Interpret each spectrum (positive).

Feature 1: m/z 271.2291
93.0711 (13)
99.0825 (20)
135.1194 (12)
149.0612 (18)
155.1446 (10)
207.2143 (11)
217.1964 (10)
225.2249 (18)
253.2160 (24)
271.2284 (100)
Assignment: Tentative composition C16H31O3+. Retention time: 358 s.
Assigned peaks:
- 93.0711: C7H9+
- 99.0825: C6H11O+
- 135.1194: C10H15+
- 155.1446: C10H19O+
- 207.2143: C15H27+
- 217.1964: C16H25+
- 225.2249: C15H29O+
- 253.2160: C16H29O2+
- 271.2284: C16H31O3+ (precursor)

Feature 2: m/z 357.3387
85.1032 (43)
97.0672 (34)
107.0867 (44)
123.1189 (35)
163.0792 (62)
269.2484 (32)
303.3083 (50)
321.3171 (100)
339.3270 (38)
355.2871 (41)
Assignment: The ion is C22H45O3+. Likely class: Fatty Acyls. Retention time: 461 s.
Chance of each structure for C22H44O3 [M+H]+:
- 9-hydroxydocosanoic acid, CCCCCCCCCCCCCC(O)CCCCCCCC(=O)O 0.10
- 14-hydroxydocosanoic acid, CCCCCCCCC(O)CCCCCCCCCCCCC(=O)O 0.03
- not listed 0.87
Assigned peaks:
- 85.1032: C6H13+
- 97.0672: C6H9O+
- 107.0867: C8H11+
- 123.1189: C9H15+
- 269.2484: C17H33O2+
- 303.3083: C22H39+
- 321.3171: C22H41O+
- 339.3270: C22H43O2+

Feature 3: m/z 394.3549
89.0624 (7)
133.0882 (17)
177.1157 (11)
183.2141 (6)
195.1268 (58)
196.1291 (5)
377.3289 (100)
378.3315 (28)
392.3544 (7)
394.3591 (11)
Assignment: Likely formula C21H44O5 ([M+NH4]+, ion C21H48NO5+). Likely class: Organooxygen compounds. Retention time: 414 s.
Chance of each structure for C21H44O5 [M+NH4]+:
- 2-[2-[2-(2-tridecoxyethoxy)ethoxy]ethoxy]ethanol, CCCCCCCCCCCCCOCCOCCOCCOCCO 0.24
- 2-[2-[2-[2-(11-methyldodecoxy)ethoxy]ethoxy]ethoxy]ethanol, CC(C)CCCCCCCCCCOCCOCCOCCOCCO 0.10
- CCCCCCCCCC(C)CCOCCOCCOCCOCCO (in silico) 0.03
- not listed 0.63
Assigned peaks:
- 183.2141: C13H27+
- 377.3289: C21H45O5+

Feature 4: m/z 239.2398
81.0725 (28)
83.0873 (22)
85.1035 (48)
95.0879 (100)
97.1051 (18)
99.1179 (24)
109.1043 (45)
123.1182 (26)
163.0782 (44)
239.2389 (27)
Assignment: The ion is C16H31O+. Likely class: Fatty Acyls. Retention time: 458 s.
Assigned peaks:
- 83.0873: C6H11+
- 85.1035: C6H13+
- 95.0879: C7H11+
- 99.1179: C7H15+
- 123.1182: C9H15+
- 239.2389: C16H31O+ (precursor)

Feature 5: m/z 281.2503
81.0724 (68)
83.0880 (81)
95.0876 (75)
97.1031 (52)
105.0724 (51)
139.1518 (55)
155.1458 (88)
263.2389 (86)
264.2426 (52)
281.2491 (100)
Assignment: The ion is C18H33O2+. Retention time: 336 s.
Assigned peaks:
- 95.0876: C7H11+
- 97.1031: C7H13+
- 105.0724: C8H9+
- 155.1458: C10H19O+
- 263.2389: C18H31O+
- 281.2491: C18H33O2+ (precursor)

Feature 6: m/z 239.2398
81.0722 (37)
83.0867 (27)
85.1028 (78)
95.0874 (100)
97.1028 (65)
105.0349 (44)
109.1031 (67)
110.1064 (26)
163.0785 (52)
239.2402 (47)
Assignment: The ion is C16H31O+. Likely class: Fatty Acyls. Retention time: 461 s.
Assigned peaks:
- 81.0722: C6H9+
- 83.0867: C6H11+
- 85.1028: C6H13+
- 95.0874: C7H11+
- 97.1028: C7H13+
- 109.1031: C8H13+
- 239.2402: C16H31O+ (precursor)

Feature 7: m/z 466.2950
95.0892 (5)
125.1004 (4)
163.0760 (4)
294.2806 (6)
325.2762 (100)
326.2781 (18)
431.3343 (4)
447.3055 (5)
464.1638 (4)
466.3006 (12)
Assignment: Fragments are those of a lysophosphatidylethanolamine. Mass fits LPE 17:1, C22H44NO7P, as [M+H]+. Retention time: 340 s.
Assigned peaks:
- 163.0760: C10H11O2+
- 294.2806: C19H36NO+
- 325.2762: C20H37O3+
- 466.3006: C22H45NO7P+ (precursor)

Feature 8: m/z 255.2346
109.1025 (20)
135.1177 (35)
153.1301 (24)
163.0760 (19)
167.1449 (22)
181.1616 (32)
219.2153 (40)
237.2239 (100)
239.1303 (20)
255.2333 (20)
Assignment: The ion is C16H31O2+. Retention time: 347 s.
Assigned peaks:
- 109.1025: C8H13+
- 135.1177: C10H15+
- 153.1301: C10H17O+
- 167.1449: C11H19O+
- 181.1616: C12H21O+
- 237.2239: C16H29O+
- 255.2333: C16H31O2+ (precursor)

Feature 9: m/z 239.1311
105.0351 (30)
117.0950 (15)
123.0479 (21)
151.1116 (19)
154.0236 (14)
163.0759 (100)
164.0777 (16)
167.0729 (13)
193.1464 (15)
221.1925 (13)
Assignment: Likely formula C13H18O4 ([M+H]+, ion C13H19O4+). Likely class: Benzene and substituted derivatives. Retention time: 453 s.
Chance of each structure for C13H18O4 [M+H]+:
- 1-(2-hydroxypropoxy)propan-2-yl benzoate, CC(O)COCC(C)OC(=O)c1ccccc1 0.30
- 3-(3-hydroxypropoxy)propyl benzoate, O=C(OCCCOCCCO)c1ccccc1 0.12
- 2-(2-hydroxypropoxy)propyl benzoate, CC(O)COC(C)COC(=O)c1ccccc1 0.06
- 1-(1-hydroxypropan-2-yloxy)propan-2-yl benzoate, CC(CO)OCC(C)OC(=O)c1ccccc1 0.06
- 2-(1-hydroxypropan-2-yloxy)propyl benzoate, CC(CO)OC(C)COC(=O)c1ccccc1 0.03
- not listed 0.43
Assigned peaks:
- 105.0351: C7H5O+
- 151.1116: C10H15O+
- 163.0759: C10H11O2+
- 167.0729: C9H11O3+

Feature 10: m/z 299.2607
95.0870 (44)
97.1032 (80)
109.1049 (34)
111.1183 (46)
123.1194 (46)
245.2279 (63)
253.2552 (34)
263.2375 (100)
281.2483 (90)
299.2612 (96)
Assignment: The ion is C18H35O3+. Retention time: 408 s.
Assigned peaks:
- 95.0870: C7H11+
- 97.1032: C7H13+
- 111.1183: C8H15+
- 123.1194: C9H15+
- 245.2279: C18H29+
- 253.2552: C17H33O+
- 263.2375: C18H31O+
- 281.2483: C18H33O2+
- 299.2612: C18H35O3+ (precursor)

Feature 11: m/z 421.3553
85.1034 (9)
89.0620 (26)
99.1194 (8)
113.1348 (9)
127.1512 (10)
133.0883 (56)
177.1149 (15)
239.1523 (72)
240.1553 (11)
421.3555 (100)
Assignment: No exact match. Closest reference: Laureth-5, CCCCCCCCCCCCOCCOCCOCCOCCOCCO ([M+H]+ 407.3367), shifted by +14.0157 (+CH2). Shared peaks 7, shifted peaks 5. That gives C23H48O6 ([M+H]+). The formula is firmer than the structure. Retention time: 398 s.
Assigned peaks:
- 85.1034: C6H13+
- 99.1194: C7H15+
- 113.1348: C8H17+
- 239.1523: C10H23O6+
- 421.3555: C23H49O6+ (precursor)

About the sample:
Species: Homo sapiens
MS platform: maXis
Preparation in this study: Swab samples, reversed-phase C18 column, positive ion mode LC-MS on a maXis qTOF instrument.
Method: C18 column, positive mode, maXis
Material: swab, mouth
Study: Surferbiome Morocco
